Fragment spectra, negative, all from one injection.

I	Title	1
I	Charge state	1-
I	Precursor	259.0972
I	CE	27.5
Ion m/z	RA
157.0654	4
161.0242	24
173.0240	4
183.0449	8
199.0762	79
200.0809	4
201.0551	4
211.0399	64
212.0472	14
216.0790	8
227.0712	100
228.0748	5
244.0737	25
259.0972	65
Composition C15H15O4-; not identified further.
Fragment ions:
- m/z 259.0972 C15H15O4- precursor
- m/z 244.0737 C14H12O4-•
- m/z 227.0712 C14H11O3- (CH4O lost)
- m/z 211.0399 C13H7O3- (C2H8O lost)
- m/z 199.0762 C13H11O2- (C2H4O2 lost)
- m/z 183.0449 C12H7O2- (C3H8O2 lost)
- m/z 161.0242 C9H5O3- (C6H10O lost)

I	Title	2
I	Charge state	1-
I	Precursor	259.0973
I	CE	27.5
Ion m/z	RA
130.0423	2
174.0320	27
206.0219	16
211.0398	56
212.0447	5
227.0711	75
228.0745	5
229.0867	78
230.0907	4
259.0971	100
Ion C15H15O4-, likely [M-H]- of C15H16O4; structure open. Class: Coumarins and derivatives.
Fragment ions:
- m/z 259.0971 C15H15O4- precursor
- m/z 229.0867 C14H13O3- (CH2O lost)
- m/z 227.0711 C14H11O3- (CH4O lost)
- m/z 211.0398 C13H7O3- (C2H8O lost)
- m/z 174.0320 C10H6O3-•
Structure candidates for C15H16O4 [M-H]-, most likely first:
- C=C(C)C(Cc1c(O)ccc2ccc(=O)oc12)OC (in silico) (0.06)
- C=C(C)C(Cc1cc2ccc(=O)oc2cc1O)OC (in silico) (0.05)
- something else (0.89)

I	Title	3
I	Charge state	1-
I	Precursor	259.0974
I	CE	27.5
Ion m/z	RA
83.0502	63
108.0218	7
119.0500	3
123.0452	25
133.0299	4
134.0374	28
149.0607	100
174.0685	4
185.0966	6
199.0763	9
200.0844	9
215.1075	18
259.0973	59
Ion C15H15O4-, likely [M-H]- of C15H16O4; structure open.
Fragment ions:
- m/z 259.0973 C15H15O4- precursor
- m/z 215.1075 C14H15O2- (CO2 lost)
- m/z 199.0763 C13H11O2- (C2H4O2 lost)
- m/z 185.0966 C13H13O- (C2H2O3 lost)
- m/z 149.0607 C9H9O2- (C6H6O2 lost)
- m/z 134.0374 C8H6O2-•
- m/z 133.0299 C8H5O2- (C7H10O2 lost)
- m/z 123.0452 C7H7O2- (C8H8O2 lost)
- m/z 83.0502 C5H7O- (C10H8O3 lost)
Structure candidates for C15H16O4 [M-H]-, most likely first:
- 3-(4-methoxy-2-pent-4-ynoxyphenyl)prop-2-enoic acid, C#CCCCOc1cc(OC)ccc1C=CC(=O)O (0.32)
- 3-(3-methoxy-2-pent-4-ynoxyphenyl)prop-2-enoic acid, C#CCCCOc1c(C=CC(=O)O)cccc1OC (0.03)
- something else (0.65)

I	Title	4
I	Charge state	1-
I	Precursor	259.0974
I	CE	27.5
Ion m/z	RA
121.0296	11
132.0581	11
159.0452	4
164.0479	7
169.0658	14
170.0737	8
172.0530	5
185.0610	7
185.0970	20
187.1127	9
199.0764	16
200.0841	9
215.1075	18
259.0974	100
Composition C15H15O4-; not identified further.
Fragment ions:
- m/z 259.0974 C15H15O4- precursor
- m/z 215.1075 C14H15O2- (CO2 lost)
- m/z 200.0841 C13H12O2-•
- m/z 199.0764 C13H11O2- (C2H4O2 lost)
- m/z 187.1127 C13H15O- (C2O3 lost)
- m/z 185.0970 C13H13O- (C2H2O3 lost)
- m/z 185.0610 C12H9O2- (C3H6O2 lost)
- m/z 172.0530 C11H8O2-•
- m/z 170.0737 C12H10O-•
- m/z 169.0658 C12H9O- (C3H6O3 lost)
- m/z 164.0479 C9H8O3-•
- m/z 159.0452 C10H7O2- (C5H8O2 lost)
- m/z 132.0581 C9H8O-•
- m/z 121.0296 C7H5O2- (C8H10O2 lost)

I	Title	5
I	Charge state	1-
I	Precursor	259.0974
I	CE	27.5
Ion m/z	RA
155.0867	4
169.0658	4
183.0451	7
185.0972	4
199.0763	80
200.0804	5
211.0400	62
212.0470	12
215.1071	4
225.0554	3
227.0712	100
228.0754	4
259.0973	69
Composition C15H15O4-; not identified further.
Fragment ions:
- m/z 259.0973 C15H15O4- precursor
- m/z 227.0712 C14H11O3- (CH4O lost)
- m/z 211.0400 C13H7O3- (C2H8O lost)
- m/z 199.0763 C13H11O2- (C2H4O2 lost)
- m/z 185.0972 C13H13O- (C2H2O3 lost)
- m/z 183.0451 C12H7O2- (C3H8O2 lost)
- m/z 169.0658 C12H9O- (C3H6O3 lost)

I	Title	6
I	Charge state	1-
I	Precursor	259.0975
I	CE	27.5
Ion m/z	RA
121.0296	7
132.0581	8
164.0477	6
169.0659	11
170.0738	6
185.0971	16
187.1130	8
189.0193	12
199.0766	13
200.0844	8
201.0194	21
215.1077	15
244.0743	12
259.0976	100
Composition C15H15O4-; not identified further.
Fragment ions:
- m/z 259.0976 C15H15O4- precursor
- m/z 244.0743 C14H12O4-•
- m/z 215.1077 C14H15O2- (CO2 lost)
- m/z 200.0844 C13H12O2-•
- m/z 199.0766 C13H11O2- (C2H4O2 lost)
- m/z 187.1130 C13H15O- (C2O3 lost)
- m/z 185.0971 C13H13O- (C2H2O3 lost)
- m/z 170.0738 C12H10O-•
- m/z 169.0659 C12H9O- (C3H6O3 lost)
- m/z 164.0477 C9H8O3-•
- m/z 132.0581 C9H8O-•
- m/z 121.0296 C7H5O2- (C8H10O2 lost)

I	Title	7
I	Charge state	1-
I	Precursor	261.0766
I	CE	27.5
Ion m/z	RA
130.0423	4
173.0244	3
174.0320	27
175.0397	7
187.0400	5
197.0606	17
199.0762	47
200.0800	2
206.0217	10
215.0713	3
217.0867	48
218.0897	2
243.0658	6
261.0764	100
Composition C14H13O5-; not identified further.
Fragment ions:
- m/z 261.0764 C14H13O5- precursor
- m/z 243.0658 C14H11O4- (H2O lost)
- m/z 217.0867 C13H13O3- (CO2 lost)
- m/z 215.0713 C13H11O3- (CH2O2 lost)
- m/z 206.0217 C10H6O5-•
- m/z 199.0762 C13H11O2- (CH2O3 lost)
- m/z 197.0606 C13H9O2- (CH2O2 + H2O lost)
- m/z 187.0400 C11H7O3- (C3H6O2 lost)
- m/z 175.0397 C10H7O3- (C4H6O2 lost)
- m/z 174.0320 C10H6O3-•

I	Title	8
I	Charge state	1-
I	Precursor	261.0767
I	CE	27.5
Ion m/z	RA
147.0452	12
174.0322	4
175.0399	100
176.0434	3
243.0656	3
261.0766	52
Composition C14H13O5-; not identified further. Class: Coumarins and derivatives.
Fragment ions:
- m/z 261.0766 C14H13O5- precursor
- m/z 175.0399 C10H7O3- (C4H6O2 lost)
- m/z 147.0452 C9H7O2- (C5H6O3 lost)

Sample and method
Organism listed for the study: Ficus carica
MS platform: Q Exactive
Title: Reference metabolome of Ficus carica, several tissues, redundant spectra removed
